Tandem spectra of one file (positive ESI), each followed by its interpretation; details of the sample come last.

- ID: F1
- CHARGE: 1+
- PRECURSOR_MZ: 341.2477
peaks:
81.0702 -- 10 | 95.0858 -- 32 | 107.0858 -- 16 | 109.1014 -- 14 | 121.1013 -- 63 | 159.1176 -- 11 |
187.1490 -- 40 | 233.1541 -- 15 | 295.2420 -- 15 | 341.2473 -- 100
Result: Ion formula C23H33O2+; adduct and structure open. Estimated probability 0.98. Retention 6.5 min.
Assigned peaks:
341.2473 C23H33O2+ (precursor)
295.2420 C22H31+ loss of CH2O2
233.1541 C15H21O2+
159.1176 C12H15+
121.1013 C9H13+
109.1014 C8H13+
107.0858 C8H11+
95.0858 C7H11+
81.0702 C6H9+

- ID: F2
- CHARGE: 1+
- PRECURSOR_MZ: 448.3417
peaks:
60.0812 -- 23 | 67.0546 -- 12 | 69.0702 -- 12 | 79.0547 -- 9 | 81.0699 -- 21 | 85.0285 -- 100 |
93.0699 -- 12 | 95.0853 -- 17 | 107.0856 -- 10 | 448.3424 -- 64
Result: CAR 20:4, C27H45NO4, [M+H]+ (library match). Retention 6.5 min.
Assigned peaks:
448.3424 C27H46NO4+ (precursor)
107.0856 C8H11+
95.0853 C7H11+
93.0699 C7H9+
85.0285 C4H5O2+
81.0699 C6H9+
79.0547 C6H7+
69.0702 C5H9+
67.0546 C5H7+
60.0812 C3H10N+

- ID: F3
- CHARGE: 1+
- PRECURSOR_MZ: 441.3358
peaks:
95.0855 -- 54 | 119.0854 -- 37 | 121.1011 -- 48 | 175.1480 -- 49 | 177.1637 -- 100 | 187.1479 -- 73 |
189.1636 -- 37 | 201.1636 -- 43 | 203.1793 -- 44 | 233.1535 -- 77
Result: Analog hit: Betulonic acid | C=C(C)C1CCC2(C(=O)O)CCC3(C)C(CCC4C5(C)CCC(=O)C(C)(C)C5CCC43C)C12 | [M+H]+ | delta -14.0157 | -CH2. So [M+H]+ of C29H44O3. Probably one CH2 fewer (demethylated form or lower homolog); the site is not known. The formula is firmer than the structure. Retention 6.5 min.
Assigned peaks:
233.1535 C15H21O2+
203.1793 C15H23+
201.1636 C15H21+
189.1636 C14H21+
187.1479 C14H19+
177.1637 C13H21+
175.1480 C13H19+
121.1011 C9H13+
119.0854 C9H11+
95.0855 C7H11+

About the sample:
Sample origin: Mus musculus
Mass spectrometer: Q Exactive
Material: stool
Strain: C57BL/6N
Method: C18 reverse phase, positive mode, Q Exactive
Latitude and longitude as deposited: 42.06 N, 87.67 W
Sleep: sleep deprivation
Time: post stress
Treatment: BBS (control)
Extract: methanol-water (1:1)
Data set: ONR Primary - Stool
